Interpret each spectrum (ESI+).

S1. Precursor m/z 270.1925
270.1927 ... 100 C12H24N5O2+ (precursor) / 254.1700 ... 1 / 253.1661 ... 14 C12H21N4O2+ (loss of NH3) / 228.1709 ... 1 / 212.1478 ... 2 / 211.1443 ... 38 C11H19N2O2+ (loss of CH5N3) / 211.1081 ... 2 / 210.1602 ... 2 C11H20N3O+ (loss of CH4N2O) / 183.1493 ... 3 C10H19N2O+ (loss of C2H5N3O) / 183.1130 ... 2 C9H15N2O2+ (loss of C3H9N3) / 182.1653 ... 1.
Identity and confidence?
C12H24N5O2+; most likely C12H23N5O2 as [M+H]+. No structure assigned. Likely class: Carboxylic acids and derivatives. Elutes at 0.9 min.
Candidates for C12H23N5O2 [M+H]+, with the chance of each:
- cyclo(L-Leu-Arg), CC(C)CC1NC(=O)C(CCCNC(=N)N)NC1=O 0.43
- CCC(C)C1NC(=O)C(CCCNC(=N)N)NC1=O (in silico) 0.04
- other 0.53

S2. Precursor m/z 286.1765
286.1763 ... 10 C13H24N3O4+ (precursor) / 269.1498 ... 6 C13H21N2O4+ (loss of NH3) / 257.1402 ... 2 / 244.9514 ... 5 / 240.1709 ... 2 / 229.1551 ... 29 C11H21N2O3+ (loss of C2H3NO) / 227.1393 ... 2 / 211.1081 ... 6 C10H15N2O3+ (loss of C3H9NO) / 183.1496 ... 4 / 176.9671 ... 5 / 173.0923 ... 7 C7H13N2O3+ (loss of C6H11NO) / 166.0616 ... 2 / 156.0853 ... 4 / 155.0818 ... 74 C7H11N2O2+ (loss of C6H13NO2) / 132.1022 ... 3 / 129.1025 ... 2 / 128.0900 ... 4 / 128.0708 ... 11 C6H10NO2+ (loss of C7H14N2O2) / 127.0868 ... 100 C6H11N2O+ (loss of C7H13NO3) / 116.0708 ... 2 / 110.0714 ... 5 C5H8N3+ (loss of C8H16O4).
What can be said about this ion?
The ion is C13H24N3O4+. Likely class: Polypeptides. Elutes at 0.9 min.

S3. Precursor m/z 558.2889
558.2891 ... 100 C23H40N7O9+ (precursor) / 487.2521 ... 43 C20H35N6O8+ (loss of C3H5NO) / 483.2570 ... 37 C21H35N6O7+ (loss of C2H5NO2) / 430.2301 ... 47 C18H32N5O7+ (loss of C5H8N2O2) / 412.2197 ... 44 C18H30N5O6+ (loss of C5H10N2O3) / 355.1980 ... 41 / 353.1454 ... 14 C15H21N4O6+ / 327.2032 ... 86 C15H27N4O4+ / 284.1607 ... 62 C13H22N3O4+ / 256.1660 ... 13 C12H22N3O3+ / 242.1138 ... 45 C10H16N3O4+ / 215.1396 ... 15 C10H19N2O3+ / 204.0981 ... 46 C7H14N3O4+ / 187.0715 ... 29 C7H11N2O4+ / 186.0877 ... 32 C7H12N3O3+ / 185.0924 ... 30 C8H13N2O3+ / 171.0768 ... 37 C7H11N2O3+ / 157.0977 ... 15 C7H13N2O2+ / 147.0767 ... 17 C5H11N2O3+ / 143.1182 ... 12 C7H15N2O+ / 129.1026 ... 16 / 101.0711 ... 12 C4H9N2O+.
Which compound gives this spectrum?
C23H40N7O9+; most likely C23H39N7O9 as [M+H]+. No structure assigned. Elutes at 0.8 min.

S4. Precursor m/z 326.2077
326.2078 ... 7 C16H28N3O4+ (precursor) / 214.1272 ... 6 / 213.1236 ... 100 C10H17N2O3+ (loss of C6H11NO) / 212.1481 ... 3 / 211.1444 ... 40 C11H19N2O2+ (loss of C5H9NO2) / 184.1528 ... 2 / 183.1495 ... 41 C10H19N2O+ (loss of C6H9NO3) / 126.0551 ... 3 / 116.0708 ... 8 C5H10NO2+.
Annotation?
C16H28N3O4+; most likely C16H27N3O4 as [M+H]+. No structure assigned. Likely class: Polypeptides. Elutes at 0.7 min.
Candidates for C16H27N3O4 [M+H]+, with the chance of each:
- Ile-Pro-Pro, CCC(C)C(N)C(=O)N1CCCC1C(=O)N1CCCC1C(=O)O 0.47
- Leu-Pro-Pro, CC(C)CC(N)C(=O)N1CCCC1C(=O)N1CCCC1C(=O)O 0.32
- other 0.21

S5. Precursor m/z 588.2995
588.2997 ... 9 C24H42N7O10+ (precursor) / 570.2893 ... 8 C24H40N7O9+ (loss of H2O) / 487.2518 ... 5 C20H35N6O8+ (loss of C4H7NO2) / 442.2303 ... 5 C19H32N5O7+ (loss of C5H10N2O3) / 431.2334 ... 14 / 430.2303 ... 100 C18H32N5O7+ (loss of C6H10N2O3) / 424.2197 ... 18 / 413.2020 ... 4 / 412.2202 ... 6 C18H30N5O6+ (loss of C6H12N2O4) / 396.2246 ... 4 / 385.2087 ... 6 / 357.2138 ... 6 C16H29N4O5+ / 284.1609 ... 45 C13H22N3O4+ / 272.1246 ... 7 / 260.1609 ... 14 C11H22N3O4+ / 256.1660 ... 8 C12H22N3O3+ / 254.1140 ... 6 C11H16N3O4+ / 204.0981 ... 5 C7H14N3O4+ / 188.1033 ... 7 C7H14N3O3+ / 171.0767 ... 28 C7H11N2O3+ / 147.0766 ... 19 C5H11N2O3+ / 130.0501 ... 5 C5H8NO3+.
Annotation?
C24H42N7O10+; most likely C24H41N7O10 as [M+H]+. No structure assigned. Likely class: Carboxylic acids and derivatives. Elutes at 0.9 min.

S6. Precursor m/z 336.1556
336.1557 ... 8 C16H22N3O5+ (precursor) / 261.1238 ... 9 C14H17N2O3+ (loss of C2H5NO2) / 233.1290 ... 11 C13H17N2O2+ (loss of C3H5NO3) / 190.0906 ... 4 / 189.0872 ... 100 C7H13N2O4+ (loss of C9H9NO) / 155.0817 ... 4 C7H11N2O2+ (loss of C9H11NO3) / 132.0657 ... 2 / 127.0868 ... 6 C6H11N2O+ / 120.0809 ... 15.
Annotation?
C16H22N3O5+; most likely C16H21N3O5 as [M+H]+. No structure assigned. Likely class: Carboxylic acids and derivatives. Elutes at 0.7 min.
Candidates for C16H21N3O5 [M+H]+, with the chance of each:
- NC(Cc1ccccc1)C(=O)NCC(=O)N1CC(O)CC1C(=O)O (in silico) 0.14
- NC(Cc1ccccc1)C(=O)N1CC(O)CC1C(=O)NCC(=O)O (in silico) 0.06
- other 0.80

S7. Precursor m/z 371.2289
371.2286 ... 66 C17H31N4O5+ (precursor) / 296.1972 ... 11 C15H26N3O3+ (loss of C2H5NO2) / 273.1638 ... 7 / 272.1609 ... 100 C12H22N3O4+ (loss of C5H9NO) / 198.1321 ... 5 / 197.1287 ... 92 C10H17N2O2+ (loss of C7H14N2O3) / 195.1494 ... 2 / 183.1495 ... 2 / 175.1191 ... 4 C6H15N4O2+ (loss of C11H16O3) / 175.1080 ... 11 C7H15N2O3+ (loss of C10H16N2O2) / 170.1369 ... 2 / 169.1338 ... 57 C9H17N2O+ / 167.1546 ... 3 / 147.1130 ... 17 C6H15N2O2+ / 130.0865 ... 11 C6H12NO2+ / 129.1024 ... 11.
Identity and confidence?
C17H31N4O5+; most likely C17H30N4O5 as [M+H]+. No structure assigned. Elutes at 0.8 min.

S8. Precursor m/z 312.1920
312.1922 ... 6 C15H26N3O4+ (precursor) / 215.1394 ... 9 C10H19N2O3+ (loss of C5H7NO) / 213.1237 ... 8 C10H17N2O3+ (loss of C5H9NO) / 198.1322 ... 3 / 197.1287 ... 58 C10H17N2O2+ (loss of C5H9NO2) / 170.1371 ... 5 / 169.1338 ... 100 C9H17N2O+ (loss of C6H9NO3) / 156.0771 ... 3 / 120.0810 ... 10 / 116.0708 ... 25 C5H10NO2+ (loss of C10H16N2O2).
What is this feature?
The ion is C15H26N3O4+. Likely class: Carboxylic acids and derivatives. Elutes at 0.8 min.

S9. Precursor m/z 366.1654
366.1624 ... 33 C15H25N3NaO6+ (precursor) / 330.1931 ... 4 / 281.1499 ... 5 C14H21N2O4+ (loss of CH4NNaO2) / 280.1378 ... 6 / 279.1342 ... 88 C14H19N2O4+ (loss of CH6NNaO2) / 269.1135 ... 5 C12H17N2O5+ (loss of C3H8NNaO) / 267.0954 ... 15 C10H16N2NaO5+ (loss of C5H9NO) / 249.0979 ... 4 / 249.0842 ... 4 C10H14N2NaO4+ (loss of C5H11NO2) / 237.0847 ... 4 / 235.1191 ... 6 / 229.1550 ... 6 C11H21N2O3+ (loss of C4H4NNaO3) / 185.0923 ... 62 C8H13N2O3+ (loss of C7H12NNaO3) / 182.0814 ... 18 C9H12NO3+ (loss of C6H13N2NaO3) / 180.0269 ... 4 / 165.0549 ... 9 C9H9O3+ / 158.1007 ... 4 / 157.0974 ... 100 C7H13N2O2+ / 156.0771 ... 15 C6H10N3O2+ / 136.0759 ... 22 C8H10NO+ / 129.1023 ... 7 / 110.0714 ... 13 C5H8N3+.
What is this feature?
C15H25N3NaO6+; most likely C15H25N3O6 as [M+Na]+. No structure assigned. Elutes at 0.7 min.
Candidates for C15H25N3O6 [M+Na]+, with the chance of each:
- Pro-Glu-Val, CC(C)C(NC(=O)C(CCC(=O)O)NC(=O)C1CCCN1)C(=O)O 0.26
- other 0.74

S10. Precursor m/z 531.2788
531.2809 ... 65 C22H39N6O9+ (precursor) / 513.2679 ... 9 C22H37N6O8+ (loss of H2O) / 487.2527 ... 14 / 486.2496 ... 18 / 431.2346 ... 10 / 430.2303 ... 68 C18H32N5O7+ (loss of C4H7NO2) / 385.2088 ... 58 C17H29N4O6+ (loss of C5H10N2O3) / 367.1979 ... 27 / 361.1722 ... 9 C14H25N4O7+ (loss of C8H14N2O2) / 358.2173 ... 11 / 357.2137 ... 92 / 339.2033 ... 11 C16H27N4O4+ (loss of C6H12N2O5) / 284.1609 ... 37 C13H22N3O4+ / 272.1245 ... 84 C11H18N3O5+ / 260.1609 ... 27 C11H22N3O4+ / 254.1139 ... 15 C11H16N3O4+ / 215.1030 ... 26 C9H15N2O4+ / 187.1079 ... 24 C8H15N2O3+ / 171.0767 ... 23 C7H11N2O3+ / 147.0766 ... 100 C5H11N2O3+ / 143.1182 ... 10 C7H15N2O+ / 130.0500 ... 20 C5H8NO3+.
Which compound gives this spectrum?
C22H39N6O9+; most likely C22H38N6O9 as [M+H]+. No structure assigned. Elutes at 0.8 min.

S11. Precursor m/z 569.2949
569.2932 ... 69 C25H41N6O9+ (precursor) / 466.2292 ... 5 C21H32N5O7+ (loss of C4H9NO2) / 466.1930 ... 10 C20H28N5O8+ (loss of C5H13NO) / 457.2122 ... 7 / 456.2096 ... 64 C19H30N5O8+ (loss of C6H11NO) / 353.2186 ... 10 / 343.1619 ... 27 C14H23N4O6+ / 302.1350 ... 10 C12H20N3O6+ / 287.1431 ... 7 / 286.1402 ... 100 C12H20N3O5+ / 284.1612 ... 5 C13H22N3O4+ / 268.1298 ... 21 C12H18N3O4+ / 245.1136 ... 19 C10H17N2O5+ / 227.1392 ... 13 C11H19N2O3+ / 211.1444 ... 5 C11H19N2O2+ / 199.1442 ... 10 C10H19N2O2+ / 189.0872 ... 31 C7H13N2O4+ / 183.1497 ... 10 C10H19N2O+ / 171.0766 ... 19 C7H11N2O3+ / 155.0817 ... 55 C7H11N2O2+ / 129.1023 ... 8 / 127.0868 ... 35 C6H11N2O+.
What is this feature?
C25H41N6O9+; most likely C25H40N6O9 as [M+H]+. No structure assigned. Elutes at 0.9 min.

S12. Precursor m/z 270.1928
270.1925 ... 100 C12H24N5O2+ (precursor) / 254.1697 ... 1 / 253.1660 ... 14 C12H21N4O2+ (loss of NH3) / 228.1707 ... 1 / 212.1477 ... 3 / 211.1441 ... 40 C11H19N2O2+ (loss of CH5N3) / 210.1602 ... 2 C11H20N3O+ (loss of CH4N2O) / 183.1493 ... 3 C10H19N2O+ (loss of C2H5N3O) / 182.1653 ... 1.
Identity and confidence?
C12H24N5O2+; most likely C12H23N5O2 as [M+H]+. No structure assigned. Likely class: Carboxylic acids and derivatives. Elutes at 0.8 min.
Candidates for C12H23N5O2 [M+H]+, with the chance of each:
- cyclo(L-Leu-Arg), CC(C)CC1NC(=O)C(CCCNC(=N)N)NC1=O 0.43
- CCC(C)C1NC(=O)C(CCCNC(=N)N)NC1=O (in silico) 0.04
- other 0.53

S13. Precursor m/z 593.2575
593.2576 ... 44 C26H37N6O10+ (precursor) / 575.2479 ... 15 C26H35N6O9+ (loss of H2O) / 557.2358 ... 8 C26H33N6O8+ (loss of 2 H2O) / 446.1888 ... 36 C17H28N5O9+ (loss of C9H9NO) / 428.1788 ... 8 C17H26N5O8+ (loss of C9H11NO2) / 406.1808 ... 14 / 405.1773 ... 62 / 387.1669 ... 38 C19H23N4O5+ / 377.1825 ... 53 C18H25N4O5+ / 360.1559 ... 15 C18H22N3O5+ / 359.1724 ... 13 C18H23N4O4+ / 318.1450 ... 15 C16H20N3O4+ / 276.1195 ... 22 C10H18N3O6+ / 261.1238 ... 33 C14H17N2O3+ / 259.1124 ... 8 / 258.1088 ... 69 C10H16N3O5+ / 240.0981 ... 19 C10H14N3O4+ / 233.1288 ... 30 C13H17N2O2+ / 230.1140 ... 11 C9H16N3O4+ / 189.0872 ... 100 C7H13N2O4+ / 171.0766 ... 16 C7H11N2O3+ / 120.0808 ... 19.
What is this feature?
C26H37N6O10+; most likely C26H36N6O10 as [M+H]+. No structure assigned. Likely class: Polypeptides. Elutes at 0.8 min.

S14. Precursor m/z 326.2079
326.2077 ... 6 C16H28N3O4+ (precursor) / 214.1271 ... 5 / 213.1236 ... 100 C10H17N2O3+ (loss of C6H11NO) / 212.1479 ... 2 / 211.1443 ... 41 C11H19N2O2+ (loss of C5H9NO2) / 184.1529 ... 2 / 183.1494 ... 43 C10H19N2O+ (loss of C6H9NO3) / 166.0612 ... 2 / 126.0551 ... 3 / 120.0809 ... 2 / 116.0707 ... 8 C5H10NO2+.
Identity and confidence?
C16H28N3O4+; most likely C16H27N3O4 as [M+H]+. No structure assigned. Likely class: Polypeptides. Elutes at 0.9 min.
Candidates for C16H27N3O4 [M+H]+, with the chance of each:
- Ile-Pro-Pro, CCC(C)C(N)C(=O)N1CCCC1C(=O)N1CCCC1C(=O)O 0.47
- Leu-Pro-Pro, CC(C)CC(N)C(=O)N1CCCC1C(=O)N1CCCC1C(=O)O 0.32
- other 0.21

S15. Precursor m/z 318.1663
247.1117 ... 7 / 243.1345 ... 13 C11H19N2O4+ (loss of C2H5NO2) / 229.1188 ... 9 C10H17N2O4+ (loss of C3H7NO2) / 215.1395 ... 5 C10H19N2O3+ (loss of C3H5NO3) / 201.1236 ... 80 C9H17N2O3+ (loss of C4H7NO3) / 197.1287 ... 6 C10H17N2O2+ (loss of C3H7NO4) / 187.0716 ... 58 C7H11N2O4+ (loss of C6H13NO2) / 183.1131 ... 4 C9H15N2O2+ (loss of C4H9NO4) / 170.0452 ... 5 C7H8NO4+ (loss of C6H16N2O2) / 159.0767 ... 100 C6H11N2O3+ (loss of C7H13NO3) / 158.0815 ... 18 C7H12NO3+ (loss of C6H12N2O3) / 157.1340 ... 4 / 143.1181 ... 7 C7H15N2O+ (loss of C6H9NO5) / 141.1024 ... 4 / 141.0660 ... 72 C6H9N2O2+ (loss of C7H15NO4) / 132.1021 ... 37 C6H14NO2+ (loss of C7H10N2O4) / 130.0502 ... 4 C5H8NO3+ (loss of C8H16N2O3) / 129.1024 ... 11 / 124.0395 ... 12 C6H6NO2+ (loss of C7H18N2O4) / 120.0810 ... 13 / 110.0715 ... 7 C5H8N3+ / 102.0551 ... 9 C4H8NO2+.
Annotation?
C13H24N3O6+; most likely C13H23N3O6 as [M+H]+. No structure assigned. Elutes at 0.7 min.

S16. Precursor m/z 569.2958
569.2947 ... 65 C25H41N6O9+ (precursor) / 466.1933 ... 12 C20H28N5O8+ (loss of C5H13NO) / 457.2131 ... 10 / 456.2094 ... 68 C19H30N5O8+ (loss of C6H11NO) / 381.2150 ... 5 / 359.1567 ... 5 C14H23N4O7+ / 353.2196 ... 10 C17H29N4O4+ / 344.1826 ... 5 C15H26N3O6+ / 343.1616 ... 28 C14H23N4O6+ / 286.1401 ... 100 C12H20N3O5+ / 268.1294 ... 17 C12H18N3O4+ / 260.0760 ... 6 C10H14NO7+ / 227.1395 ... 18 C11H19N2O3+ / 211.1440 ... 10 C11H19N2O2+ / 199.1442 ... 11 C10H19N2O2+ / 189.0871 ... 26 C7H13N2O4+ / 183.1494 ... 12 C10H19N2O+ / 171.0766 ... 12 C7H11N2O3+ / 155.0817 ... 50 C7H11N2O2+ / 129.1023 ... 7 / 127.0868 ... 32 C6H11N2O+ / 110.0715 ... 6 C5H8N3+.
Best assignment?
C25H41N6O9+; most likely C25H40N6O9 as [M+H]+. No structure assigned. Elutes at 0.7 min.

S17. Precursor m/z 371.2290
371.2293 ... 100 C17H31N4O5+ (precursor) / 354.2007 ... 1 / 353.2185 ... 1 / 270.1817 ... 2 C13H24N3O3+ (loss of C4H7NO2) / 260.1974 ... 1 / 225.1237 ... 1 / 213.1237 ... 1 / 198.1322 ... 1 / 197.1286 ... 17 C10H17N2O2+ (loss of C7H14N2O3) / 192.0327 ... 3 / 178.0170 ... 2 / 175.1192 ... 1 / 148.1162 ... 1 / 147.1130 ... 38 C6H15N2O2+ / 131.0896 ... 1 / 130.0864 ... 23 C6H12NO2+ / 129.1024 ... 18 / 129.0660 ... 2 C5H9N2O2+ / 110.0714 ... 1.
Best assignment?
C17H31N4O5+; most likely C17H30N4O5 as [M+H]+. No structure assigned. Likely class: Polypeptides. Elutes at 0.6 min.
Candidates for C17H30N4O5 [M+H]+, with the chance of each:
- Pyroglutamylisoleucyllysine, CCC(C)C(NC(=O)C1CCC(=O)N1)C(=O)NC(CCCCN)C(=O)O 0.24
- PyroGlu-Leu-Lys, CC(C)CC(NC(=O)C1CCC(=O)N1)C(=O)NC(CCCCN)C(=O)O 0.18
- other 0.58

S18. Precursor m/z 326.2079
326.2078 ... 7 C16H28N3O4+ (precursor) / 214.1272 ... 5 / 213.1236 ... 100 C10H17N2O3+ (loss of C6H11NO) / 212.1478 ... 3 / 211.1444 ... 41 C11H19N2O2+ (loss of C5H9NO2) / 184.1529 ... 2 / 183.1494 ... 42 C10H19N2O+ (loss of C6H9NO3) / 126.0551 ... 3 / 116.0707 ... 8 C5H10NO2+.
Identity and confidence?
C16H28N3O4+; most likely C16H27N3O4 as [M+H]+. No structure assigned. Likely class: Polypeptides. Elutes at 0.8 min.
Candidates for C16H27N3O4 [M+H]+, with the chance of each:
- Ile-Pro-Pro, CCC(C)C(N)C(=O)N1CCCC1C(=O)N1CCCC1C(=O)O 0.47
- Leu-Pro-Pro, CC(C)CC(N)C(=O)N1CCCC1C(=O)N1CCCC1C(=O)O 0.32
- other 0.21

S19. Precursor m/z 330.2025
330.2025 ... 11 C15H28N3O5+ (precursor) / 312.1920 ... 3 / 243.1342 ... 3 / 218.1222 ... 5 / 217.1186 ... 100 C9H17N2O4+ (loss of C6H11NO) / 211.1443 ... 13 C11H19N2O2+ (loss of C4H9NO3) / 199.1079 ... 7 C9H15N2O3+ (loss of C6H13NO2) / 183.1494 ... 14 C10H19N2O+ (loss of C5H9NO4).
What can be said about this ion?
The ion is C15H28N3O5+. Likely class: Carboxylic acids and derivatives. Elutes at 0.9 min.

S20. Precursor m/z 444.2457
444.2457 ... 65 C19H34N5O7+ (precursor) / 373.2086 ... 26 C16H29N4O6+ (loss of C3H5NO) / 355.1981 ... 22 C16H27N4O5+ (loss of C3H7NO2) / 345.1772 ... 83 C14H25N4O6+ (loss of C5H9NO) / 341.2188 ... 27 C16H29N4O4+ (loss of C3H5NO3) / 331.1615 ... 30 C13H23N4O6+ (loss of C6H11NO) / 327.2032 ... 54 C15H27N4O4+ (loss of C4H7NO3) / 313.1509 ... 19 C13H21N4O5+ (loss of C6H13NO2) / 284.1608 ... 23 C13H22N3O4+ (loss of C6H12N2O3) / 270.1451 ... 54 C12H20N3O4+ (loss of C7H14N2O3) / 260.1245 ... 29 C10H18N3O5+ (loss of C9H16N2O2) / 242.1138 ... 41 C10H16N3O4+ / 213.1236 ... 20 C10H17N2O3+ / 203.1028 ... 21 C8H15N2O4+ / 189.0872 ... 100 C7H13N2O4+ / 185.1286 ... 28 C9H17N2O2+ / 185.0923 ... 27 C8H13N2O3+ / 171.0766 ... 35 C7H11N2O3+ / 157.0974 ... 28 C7H13N2O2+ / 155.0817 ... 24 C7H11N2O2+ / 152.0569 ... 23 C5H6N5O+ / 129.1024 ... 33.
Best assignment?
C19H34N5O7+; most likely C19H33N5O7 as [M+H]+. No structure assigned. Elutes at 0.9 min.

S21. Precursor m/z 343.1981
343.1976 ... 7 C15H27N4O5+ (precursor) / 326.1719 ... 3 / 286.1765 ... 5 C13H24N3O4+ (loss of C2H3NO) / 268.1660 ... 15 C13H22N3O3+ (loss of C2H5NO2) / 247.1113 ... 3 / 240.1710 ... 17 C12H22N3O2+ (loss of C3H5NO3) / 231.0979 ... 34 C9H15N2O5+ (loss of C6H12N2) / 229.1187 ... 5 C10H17N2O4+ (loss of C5H10N2O) / 227.1030 ... 12 C10H15N2O4+ (loss of C5H12N2O) / 211.1444 ... 6 C11H19N2O2+ (loss of C4H8N2O3) / 199.1079 ... 10 C9H15N2O3+ (loss of C6H12N2O2) / 197.0923 ... 10 C9H13N2O3+ (loss of C6H14N2O2) / 189.1236 ... 7 C8H17N2O3+ (loss of C7H10N2O2) / 183.1494 ... 8 C10H19N2O+ (loss of C5H8N2O4) / 156.0850 ... 4 / 155.0817 ... 100 C7H11N2O2+ (loss of C8H16N2O3) / 148.0606 ... 3 / 128.0900 ... 2 / 127.0867 ... 63 C6H11N2O+ / 102.0551 ... 3.
Best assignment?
C15H27N4O5+; most likely C15H26N4O5 as [M+H]+. No structure assigned. Likely class: Polypeptides. Elutes at 0.8 min.

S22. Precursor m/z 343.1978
343.1978 ... 6 C15H27N4O5+ (precursor) / 286.1763 ... 6 C13H24N3O4+ (loss of C2H3NO) / 268.1658 ... 15 C13H22N3O3+ (loss of C2H5NO2) / 256.9332 ... 3 / 240.1709 ... 16 C12H22N3O2+ (loss of C3H5NO3) / 231.0978 ... 6 C9H15N2O5+ (loss of C6H12N2) / 227.1028 ... 3 / 211.1443 ... 4 / 199.1079 ... 3 / 189.1235 ... 6 C8H17N2O3+ (loss of C7H10N2O2) / 183.1494 ... 5 C10H19N2O+ (loss of C5H8N2O4) / 156.0849 ... 4 / 155.0816 ... 100 C7H11N2O2+ (loss of C8H16N2O3) / 128.0900 ... 2 / 127.0867 ... 61 C6H11N2O+.
Best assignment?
C15H27N4O5+; most likely C15H26N4O5 as [M+H]+. No structure assigned. Likely class: Polypeptides. Elutes at 0.9 min.

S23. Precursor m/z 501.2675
501.2674 ... 64 C21H37N6O8+ (precursor) / 483.2632 ... 5 / 440.2146 ... 8 C19H30N5O7+ (loss of C2H7NO) / 431.2341 ... 8 / 430.2303 ... 64 C18H32N5O7+ (loss of C3H5NO) / 389.1671 ... 6 C15H25N4O8+ (loss of C6H12N2) / 356.2018 ... 6 / 355.1981 ... 61 C16H27N4O5+ (loss of C5H10N2O3) / 328.2064 ... 9 / 327.2031 ... 100 C15H27N4O4+ (loss of C6H10N2O4) / 284.1609 ... 50 C13H22N3O4+ / 260.1608 ... 18 C11H22N3O4+ / 256.1660 ... 11 C12H22N3O3+ / 242.1138 ... 55 C10H16N3O4+ / 215.1397 ... 5 C10H19N2O3+ / 185.0923 ... 32 C8H13N2O3+ / 171.0766 ... 24 C7H11N2O3+ / 157.0974 ... 21 C7H13N2O2+ / 147.0766 ... 60 C5H11N2O3+ / 143.1181 ... 8 C7H15N2O+ / 130.0500 ... 14 C5H8NO3+ / 129.1025 ... 4.
Which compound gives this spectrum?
C21H37N6O8+; most likely C21H36N6O8 as [M+H]+. No structure assigned. Elutes at 0.7 min.

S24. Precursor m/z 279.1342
279.1344 ... 100 C14H19N2O4+ (precursor) / 261.1235 ... 2 C14H17N2O3+ (loss of H2O) / 261.0869 ... 2 / 237.1213 ... 1 / 234.1324 ... 1 / 233.9228 ... 1 / 233.1288 ... 9 C13H17N2O2+ (loss of CH2O2) / 219.0768 ... 1 C11H11N2O3+ (loss of C3H8O) / 215.9119 ... 2 / 182.0815 ... 11 C9H12NO3+ (loss of C5H7NO) / 175.1190 ... 1 / 175.0869 ... 1 C10H11N2O+ (loss of C4H8O3) / 165.0549 ... 3 C9H9O3+ (loss of C5H10N2O) / 149.0236 ... 2 C8H5O3+ (loss of C6H14N2O) / 136.0759 ... 10 C8H10NO+ (loss of C6H9NO3) / 132.1021 ... 1 C6H14NO2+ (loss of C8H5NO2) / 132.0657 ... 16 C5H10NO3+ (loss of C9H9NO) / 129.1024 ... 3 / 120.0809 ... 11 / 116.0708 ... 7 C5H10NO2+ (loss of C9H9NO2) / 115.0867 ... 2 C5H11N2O+ (loss of C9H8O3) / 110.0714 ... 2.
What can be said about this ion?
The ion is C14H19N2O4+. Likely class: Carboxylic acids and derivatives. Elutes at 0.7 min.

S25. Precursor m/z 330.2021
330.2013 ... 8 C15H28N3O5+ (precursor) / 312.1917 ... 3 / 312.1552 ... 2 / 218.1223 ... 5 / 217.1187 ... 100 C9H17N2O4+ (loss of C6H11NO) / 211.1444 ... 12 C11H19N2O2+ (loss of C4H9NO3) / 199.1080 ... 6 C9H15N2O3+ (loss of C6H13NO2) / 186.1239 ... 4 C8H16N3O2+ (loss of C7H12O3) / 183.1494 ... 12 C10H19N2O+ (loss of C5H9NO4) / 183.1131 ... 7 C9H15N2O2+ (loss of C6H13NO3) / 129.1023 ... 2 / 120.0657 ... 11 / 116.0708 ... 3 / 102.0558 ... 3.
Which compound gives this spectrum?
C15H28N3O5+; most likely C15H27N3O5 as [M+H]+. No structure assigned. Likely class: Carboxylic acids and derivatives. Elutes at 0.8 min.
Candidates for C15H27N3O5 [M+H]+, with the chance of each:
- Ile-Pro-Thr, CCC(C)C(N)C(=O)N1CCCC1C(=O)NC(C(=O)O)C(C)O 0.30
- Leu-Pro-Thr, CC(C)CC(N)C(=O)N1CCCC1C(=O)NC(C(=O)O)C(C)O 0.17
- other 0.53

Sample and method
Organism: Pseudomonas sp. OV286
Mass spectrometer: Q Exactive
Study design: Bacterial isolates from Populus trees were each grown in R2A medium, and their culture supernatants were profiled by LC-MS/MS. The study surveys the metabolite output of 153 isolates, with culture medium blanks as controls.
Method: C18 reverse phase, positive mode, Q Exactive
Strain: Pseudomonas sp. OV286
Medium: R2A
Material: culture supernatant
Extract: methanol-water (1:1)
Dataset: Populus trees 153 microbial isolates
Accession: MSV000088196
